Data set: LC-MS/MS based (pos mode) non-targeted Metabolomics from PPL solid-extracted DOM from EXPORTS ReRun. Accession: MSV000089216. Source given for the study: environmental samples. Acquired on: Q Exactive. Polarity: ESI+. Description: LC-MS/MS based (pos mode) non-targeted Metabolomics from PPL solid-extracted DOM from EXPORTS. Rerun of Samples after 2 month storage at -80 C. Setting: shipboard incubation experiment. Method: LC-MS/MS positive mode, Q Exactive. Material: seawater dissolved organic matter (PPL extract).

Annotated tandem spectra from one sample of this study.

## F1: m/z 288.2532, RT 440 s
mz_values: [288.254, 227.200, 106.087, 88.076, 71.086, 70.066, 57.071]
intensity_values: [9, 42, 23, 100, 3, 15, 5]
label: ["precursor", "C14H27O2+", "C4H12NO2+", "C4H10NO+", "C5H11+", "C4H8N+", null]
Interpretation: [M+H]+, C16H33NO3, CCCCCCCCCCCC(=O)N(CCO)CCO, Lauryl diethanolamide [level 2] Branching and double-bond position are not determined by this spectrum. Compound class: Lipids and lipid-like molecules > Fatty Acyls.

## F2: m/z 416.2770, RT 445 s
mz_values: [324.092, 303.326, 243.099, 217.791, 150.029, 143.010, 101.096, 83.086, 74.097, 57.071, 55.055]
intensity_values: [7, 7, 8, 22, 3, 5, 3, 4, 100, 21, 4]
label: [null, null, "C8H20O6P+", null, null, "C2H8O5P+", null, "C6H11+", null, "C4H9+", null]
Interpretation: Ion formula C18H43NO7P+; adduct and structure open. Likely class: Organic phosphoric acids and derivatives.

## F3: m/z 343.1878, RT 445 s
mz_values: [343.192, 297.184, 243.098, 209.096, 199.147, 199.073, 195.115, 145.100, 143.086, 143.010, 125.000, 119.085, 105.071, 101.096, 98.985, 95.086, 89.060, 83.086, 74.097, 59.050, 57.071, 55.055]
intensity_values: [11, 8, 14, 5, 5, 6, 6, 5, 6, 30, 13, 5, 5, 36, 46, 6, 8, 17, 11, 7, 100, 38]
label: ["precursor", "C13H30O5P+", null, null, null, "C6H16O5P+", "C8H20O3P+", null, "C11H11+", "C2H8O5P+", "C2H6O4P+", "C9H11+", "C8H9+", "C6H13O+", "H4O4P+", "C7H11+", "C4H9O2+", "C6H11+", null, "C3H7O+", "C4H9+", "C4H7+"]
Interpretation: Likely formula C14H31O7P ([M+H]+, ion C14H32O7P+). Likely class: Organic phosphoric acids and derivatives.
Ranked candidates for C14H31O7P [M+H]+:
  0.24 bis(2-butoxyethyl) 2-hydroxyethyl phosphate, CCCCOCCOP(=O)(OCCO)OCCOCCCC
  0.05 CCCCOCCOCCOP(=O)(O)OCCOCCCC (in silico)
  0.71 not listed

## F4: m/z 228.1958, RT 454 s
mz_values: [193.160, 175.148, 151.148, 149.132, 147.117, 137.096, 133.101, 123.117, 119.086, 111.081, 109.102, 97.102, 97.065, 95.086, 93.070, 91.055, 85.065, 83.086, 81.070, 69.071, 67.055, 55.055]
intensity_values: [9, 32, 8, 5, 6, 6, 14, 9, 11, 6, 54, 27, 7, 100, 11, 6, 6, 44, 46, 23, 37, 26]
label: ["C13H21O+", "C13H19+", "C11H19+", "C11H17+", "C11H15+", null, "C10H13+", "C9H15+", "C9H11+", "C7H11O+", "C8H13+", "C7H13+", "C6H9O+", "C7H11+", "C7H9+", "C7H7+", "C5H9O+", "C6H11+", "C6H9+", "C5H9+", "C5H7+", "C4H7+"]
Interpretation: Ion formula C13H26NO2+; adduct and structure open. Likely class: Fatty Acyls.

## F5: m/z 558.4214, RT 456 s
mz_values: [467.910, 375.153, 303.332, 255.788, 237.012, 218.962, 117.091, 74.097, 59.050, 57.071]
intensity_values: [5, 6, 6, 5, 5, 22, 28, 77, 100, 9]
label: [null, null, null, null, null, null, "C6H13O2+", null, "C3H7O+", "C4H9+"]
Interpretation: Ion formula C27H60NO10+; adduct and structure open. Likely class: Organooxygen compounds.

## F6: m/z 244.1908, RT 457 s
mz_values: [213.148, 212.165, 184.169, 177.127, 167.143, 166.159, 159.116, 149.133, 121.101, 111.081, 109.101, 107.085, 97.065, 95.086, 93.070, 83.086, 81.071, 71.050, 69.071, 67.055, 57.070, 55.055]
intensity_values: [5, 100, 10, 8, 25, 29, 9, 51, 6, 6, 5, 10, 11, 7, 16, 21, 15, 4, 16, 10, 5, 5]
label: ["C12H21O3+", "C12H22NO2+", "C11H22NO+", "C12H17O+", "C11H19O+", "C11H20N+", "C12H15+", "C11H17+", "C9H13+", "C7H11O+", "C8H13+", "C8H11+", "C6H9O+", "C7H11+", "C7H9+", "C6H11+", "C6H9+", "C4H7O+", "C5H9+", "C5H7+", "C4H9+", "C4H7+"]
Interpretation: Likely formula C13H25NO3 ([M+H]+, ion C13H26NO3+). Likely class: Fatty Acyls.

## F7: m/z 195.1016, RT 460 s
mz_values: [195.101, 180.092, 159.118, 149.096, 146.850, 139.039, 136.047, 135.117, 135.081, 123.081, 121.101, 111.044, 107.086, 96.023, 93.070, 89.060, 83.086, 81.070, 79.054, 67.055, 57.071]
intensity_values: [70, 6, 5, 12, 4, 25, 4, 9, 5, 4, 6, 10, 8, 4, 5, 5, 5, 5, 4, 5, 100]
label: ["precursor", null, null, "C10H13O+", null, "C7H7O3+", null, null, "C9H11O+", null, "C9H13+", "C6H7O2+", "C8H11+", null, "C7H9+", null, "C6H11+", "C6H9+", null, "C5H7+", "C4H9+"]
Interpretation: Likely formula C11H14O3 ([M+H]+, ion C11H15O3+).

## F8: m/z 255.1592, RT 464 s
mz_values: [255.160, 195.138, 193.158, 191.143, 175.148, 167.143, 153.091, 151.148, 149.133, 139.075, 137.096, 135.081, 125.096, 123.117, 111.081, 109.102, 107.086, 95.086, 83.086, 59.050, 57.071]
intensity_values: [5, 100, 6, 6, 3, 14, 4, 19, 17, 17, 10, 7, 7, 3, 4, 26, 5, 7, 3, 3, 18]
label: ["precursor", "C12H19O2+", "C13H21O+", "C13H19O+", null, "C11H19O+", null, "C11H19+", "C11H17+", "C8H11O2+", "C9H13O+", "C9H11O+", "C8H13O+", null, "C7H11O+", "C8H13+", "C8H11+", "C7H11+", null, null, "C4H9+"]
Interpretation: Likely formula C14H22O4 ([M+H]+, ion C14H23O4+).

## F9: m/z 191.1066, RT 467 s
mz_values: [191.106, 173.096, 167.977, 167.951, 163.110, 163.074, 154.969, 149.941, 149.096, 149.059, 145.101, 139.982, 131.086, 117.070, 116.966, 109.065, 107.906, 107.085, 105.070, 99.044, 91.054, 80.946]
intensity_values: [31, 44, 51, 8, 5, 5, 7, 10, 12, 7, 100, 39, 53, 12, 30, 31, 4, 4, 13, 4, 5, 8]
label: ["precursor", "C12H13O+", null, null, null, null, null, null, "C10H13O+", null, "C11H13+", null, "C10H11+", "C9H9+", null, "C7H9O+", null, "C8H11+", "C8H9+", "C5H7O2+", "C7H7+", null]
Interpretation: Ion formula C12H15O2+; adduct and structure open.
Ranked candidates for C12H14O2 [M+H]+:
  0.14 Ligustilide, CCCC=C1OC(=O)C2=C1CCC=C2
  0.86 not listed

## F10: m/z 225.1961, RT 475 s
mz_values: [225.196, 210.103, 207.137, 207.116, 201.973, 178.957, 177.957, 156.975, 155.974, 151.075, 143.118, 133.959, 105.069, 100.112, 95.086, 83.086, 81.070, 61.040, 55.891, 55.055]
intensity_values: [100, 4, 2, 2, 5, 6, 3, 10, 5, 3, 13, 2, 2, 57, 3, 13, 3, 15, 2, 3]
label: ["precursor", null, null, null, null, null, null, null, null, null, "C7H15N2O+ (*NC(=O)NC1CCCCC1)", null, null, "C6H14N+ (*NC1CCCCC1)", "C7H11+", "C6H11+ (*C1CCCCC1)", "C6H9+", null, null, "C4H7+"]
Interpretation: Best structure, with high confidence: Dicyclohexylurea, O=C(NC1CCCCC1)NC1CCCCC1 (C13H24N2O, [M+H]+). Likely class: Organic carbonic acids and derivatives.
Ranked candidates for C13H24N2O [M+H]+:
  0.95 Dicyclohexylurea, O=C(NC1CCCCC1)NC1CCCCC1
  0.05 not listed

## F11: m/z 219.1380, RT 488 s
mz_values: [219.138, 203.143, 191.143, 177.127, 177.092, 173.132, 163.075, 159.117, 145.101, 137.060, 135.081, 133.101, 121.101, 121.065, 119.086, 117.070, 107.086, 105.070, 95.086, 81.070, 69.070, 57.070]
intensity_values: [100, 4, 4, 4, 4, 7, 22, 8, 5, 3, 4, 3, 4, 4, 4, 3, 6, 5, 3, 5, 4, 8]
label: ["precursor", null, "C13H19O+", "C12H17O+", "C11H13O2+", "C13H17+", "C10H11O2+", "C12H15+", "C11H13+", "C8H9O2+", "C9H11O+", "C10H13+", "C9H13+", "C8H9O+", "C9H11+", "C9H9+", "C8H11+", "C8H9+", "C7H11+", "C6H9+", "C5H9+", "C4H9+"]
Interpretation: Ion formula C14H19O2+; adduct and structure open.

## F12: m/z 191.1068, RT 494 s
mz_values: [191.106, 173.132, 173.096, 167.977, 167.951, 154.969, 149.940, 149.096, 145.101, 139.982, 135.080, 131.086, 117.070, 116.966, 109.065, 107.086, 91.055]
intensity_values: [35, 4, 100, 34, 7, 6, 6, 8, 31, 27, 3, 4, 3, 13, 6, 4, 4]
label: ["precursor", null, "C12H13O+", null, null, null, null, "C10H13O+", "C11H13+", null, null, "C10H11+", null, null, "C7H9O+", null, null]
Interpretation: Ion formula C12H15O2+; adduct and structure open.
Ranked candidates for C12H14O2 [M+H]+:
  0.14 Ligustilide, CCCC=C1OC(=O)C2=C1CCC=C2
  0.86 not listed

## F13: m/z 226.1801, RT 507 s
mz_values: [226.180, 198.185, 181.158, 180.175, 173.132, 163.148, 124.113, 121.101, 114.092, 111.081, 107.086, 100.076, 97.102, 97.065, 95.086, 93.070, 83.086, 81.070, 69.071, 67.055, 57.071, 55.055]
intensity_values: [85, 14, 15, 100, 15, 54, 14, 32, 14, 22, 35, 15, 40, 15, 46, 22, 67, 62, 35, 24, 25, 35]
label: ["precursor", null, "C12H21O+", "C12H22N+", null, "C12H19+", "C8H14N+", "C9H13+", "C6H12NO+", "C7H11O+", "C8H11+", "C5H10NO+", "C7H13+", "C6H9O+", "C7H11+", "C7H9+", "C6H11+", "C6H9+", "C5H9+", "C5H7+", "C4H9+", "C4H7+"]
Interpretation: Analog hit: FA 13:1;O2 | [M+H-H2O]+ | delta -0.9840 | +HN -O. That gives C13H24NO2+. Suggests O replaced by NH (such as acid to amide). The link is tentative.

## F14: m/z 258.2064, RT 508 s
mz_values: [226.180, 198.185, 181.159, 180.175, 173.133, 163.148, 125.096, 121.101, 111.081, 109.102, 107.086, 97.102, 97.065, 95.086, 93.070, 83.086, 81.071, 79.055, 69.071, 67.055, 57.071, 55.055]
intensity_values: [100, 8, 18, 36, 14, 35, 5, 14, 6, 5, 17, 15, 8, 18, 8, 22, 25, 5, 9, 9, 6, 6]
label: ["C13H24NO2+", "C12H24NO+", "C12H21O+", "C12H22N+", "C13H17+", "C12H19+", "C8H13O+", "C9H13+", "C7H11O+", "C8H13+", "C8H11+", "C7H13+", "C6H9O+", "C7H11+", "C7H9+", "C6H11+", "C6H9+", "C6H7+", "C5H9+", "C5H7+", "C4H9+", "C4H7+"]
Interpretation: Likely formula C14H27NO3 ([M+H]+, ion C14H28NO3+). Likely class: Fatty Acyls.
Ranked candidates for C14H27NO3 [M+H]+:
  0.09 COC(=O)CCCCCCCCCCCC(N)=O (in silico)
  0.03 14-amino-14-oxotetradecanoic acid, NC(=O)CCCCCCCCCCCCC(=O)O (in silico)
  0.88 not listed

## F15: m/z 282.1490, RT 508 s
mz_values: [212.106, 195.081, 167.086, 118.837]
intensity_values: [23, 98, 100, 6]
label: [null, "C14H11O+", "C13H11+", null]
Interpretation: Ion formula C18H20NO2+; adduct and structure open.

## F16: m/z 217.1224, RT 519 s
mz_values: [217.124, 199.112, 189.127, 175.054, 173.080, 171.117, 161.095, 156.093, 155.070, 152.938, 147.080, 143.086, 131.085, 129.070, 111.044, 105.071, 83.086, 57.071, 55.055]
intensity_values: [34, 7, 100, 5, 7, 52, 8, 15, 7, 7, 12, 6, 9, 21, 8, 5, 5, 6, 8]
label: ["precursor", "C14H15O+", "C13H17O+", null, null, "C13H15+", null, "C12H12+•", null, null, "C10H11O+", "C11H11+", "C10H11+", "C10H9+", "C6H7O2+", "C8H9+", "C6H11+", "C4H9+", "C4H7+"]
Interpretation: Ion formula C14H17O2+; adduct and structure open.

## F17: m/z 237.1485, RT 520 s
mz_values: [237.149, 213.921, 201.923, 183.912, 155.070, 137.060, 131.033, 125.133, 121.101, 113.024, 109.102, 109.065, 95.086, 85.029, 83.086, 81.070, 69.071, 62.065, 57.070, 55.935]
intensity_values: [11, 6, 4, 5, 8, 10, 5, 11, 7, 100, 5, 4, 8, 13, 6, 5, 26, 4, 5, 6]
label: ["precursor", null, null, null, "C8H11O3+", "C8H9O2+", null, "C9H17+", "C9H13+", "C5H5O3+", "C8H13+", null, "C7H11+", "C4H5O2+", "C6H11+", "C6H9+", "C5H9+", null, "C4H9+", null]
Interpretation: Ion formula C14H21O3+; adduct and structure open.

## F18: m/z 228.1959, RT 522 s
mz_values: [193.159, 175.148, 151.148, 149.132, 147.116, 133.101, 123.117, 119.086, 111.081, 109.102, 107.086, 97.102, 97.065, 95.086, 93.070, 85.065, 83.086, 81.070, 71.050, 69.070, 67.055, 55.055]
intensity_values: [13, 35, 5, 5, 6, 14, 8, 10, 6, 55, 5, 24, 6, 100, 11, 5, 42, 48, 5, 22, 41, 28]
label: ["C13H21O+", "C13H19+", "C11H19+", "C11H17+", "C11H15+", "C10H13+", "C9H15+", "C9H11+", "C7H11O+", "C8H13+", "C8H11+", "C7H13+", "C6H9O+", "C7H11+", "C7H9+", "C5H9O+", "C6H11+", "C6H9+", "C4H7O+", "C5H9+", "C5H7+", "C4H7+"]
Interpretation: Ion formula C13H26NO2+; adduct and structure open. Likely class: Fatty Acyls.

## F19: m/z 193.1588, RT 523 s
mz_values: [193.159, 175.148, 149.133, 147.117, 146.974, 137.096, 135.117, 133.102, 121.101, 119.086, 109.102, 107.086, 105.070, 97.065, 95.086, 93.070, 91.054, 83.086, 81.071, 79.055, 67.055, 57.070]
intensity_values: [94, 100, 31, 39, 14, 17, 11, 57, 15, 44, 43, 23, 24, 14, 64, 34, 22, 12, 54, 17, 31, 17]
label: ["precursor", "C13H19+", "C11H17+", "C11H15+", null, "C9H13O+", "C10H15+", "C10H13+", "C9H13+", "C9H11+", "C8H13+", "C8H11+", "C8H9+", "C6H9O+", "C7H11+", "C7H9+", "C7H7+", "C6H11+", "C6H9+", "C6H7+", "C5H7+", "C4H9+"]
Interpretation: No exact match. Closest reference: 12-Hydroxy lauric acid, O=C(O)CCCCCCCCCCCO ([M+H-2H2O]+ 181.1587), shifted by +12.0000 (+C). That gives C13H21O+.

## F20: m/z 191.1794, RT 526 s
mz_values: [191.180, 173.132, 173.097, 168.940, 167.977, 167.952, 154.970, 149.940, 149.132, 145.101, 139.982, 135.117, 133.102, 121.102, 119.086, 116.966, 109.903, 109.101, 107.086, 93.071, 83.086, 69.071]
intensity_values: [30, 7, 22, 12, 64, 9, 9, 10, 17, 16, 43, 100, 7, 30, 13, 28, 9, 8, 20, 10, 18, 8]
label: ["precursor", null, null, null, null, null, null, null, "C11H17+", null, null, "C10H15+", "C10H13+", "C9H13+", "C9H11+", null, null, "C8H13+", "C8H11+", "C7H9+", "C6H11+", "C5H9+"]
Interpretation: Ion formula C14H23+; adduct and structure open.

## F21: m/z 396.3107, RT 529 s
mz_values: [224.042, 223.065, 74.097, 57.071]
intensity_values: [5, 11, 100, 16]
label: [null, null, "C4H12N+", "C4H9+"]
Interpretation: Ion formula C23H42NO4+; adduct and structure open.

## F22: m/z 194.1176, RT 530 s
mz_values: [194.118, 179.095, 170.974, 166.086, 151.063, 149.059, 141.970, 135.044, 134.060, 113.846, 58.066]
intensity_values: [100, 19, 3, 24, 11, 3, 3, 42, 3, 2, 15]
label: ["precursor", "C10H13NO2+•", null, "C9H12NO2+", "C8H9NO2+•", "C9H9O2+", null, "C8H7O2+", "C8H8NO+", null, "C3H8N+"]
Interpretation: Ion formula C11H16NO2+; adduct and structure open.
Ranked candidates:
  0.23 Ethyl 4-(dimethylamino)benzoate, CCOC(=O)c1ccc(N(C)C)cc1 as [M+H]+
  0.07 2-ethoxy-4-[1-hydroxy-2-(methylamino)ethyl]phenol, CCOc1cc(C(O)CNC)ccc1O as [M+H-H2O]+
  0.70 not listed

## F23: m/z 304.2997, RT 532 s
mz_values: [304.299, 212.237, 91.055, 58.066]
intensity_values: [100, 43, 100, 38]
label: ["precursor", "C14H30N+", "C7H7+", "C3H8N+"]
Interpretation: [M]+ of C21H38N: Benzododecinium, CCCCCCCCCCCC[N+](C)(C)Cc1ccccc1, or an isomer much like it. Likely class: Benzene and substituted derivatives.
Ranked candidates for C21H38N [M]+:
  0.97 Benzododecinium, CCCCCCCCCCCC[N+](C)(C)Cc1ccccc1
  0.03 not listed

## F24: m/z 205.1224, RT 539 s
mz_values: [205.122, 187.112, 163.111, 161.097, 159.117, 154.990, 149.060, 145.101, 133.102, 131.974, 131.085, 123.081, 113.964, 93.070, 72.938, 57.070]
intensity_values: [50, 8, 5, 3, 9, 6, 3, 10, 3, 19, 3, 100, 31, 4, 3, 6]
label: ["precursor", "C13H15O+", "C11H15O+", null, "C12H15+", null, null, "C11H13+", null, null, null, "C8H11O+", null, null, null, "C4H9+"]
Interpretation: Ion formula C13H17O2+; adduct and structure open.

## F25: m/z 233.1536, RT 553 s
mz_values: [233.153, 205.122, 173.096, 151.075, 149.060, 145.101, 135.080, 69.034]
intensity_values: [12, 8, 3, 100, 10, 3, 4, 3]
label: ["precursor", null, null, "C9H11O2+", "C9H9O2+", null, "C9H11O+", null]
Interpretation: Ion formula C15H21O2+; adduct and structure open.
Ranked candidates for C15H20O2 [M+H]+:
  0.28 Helenine, C=C1C(=O)OC2CC3(C)CCCC(C)C3=CC12
  0.72 not listed
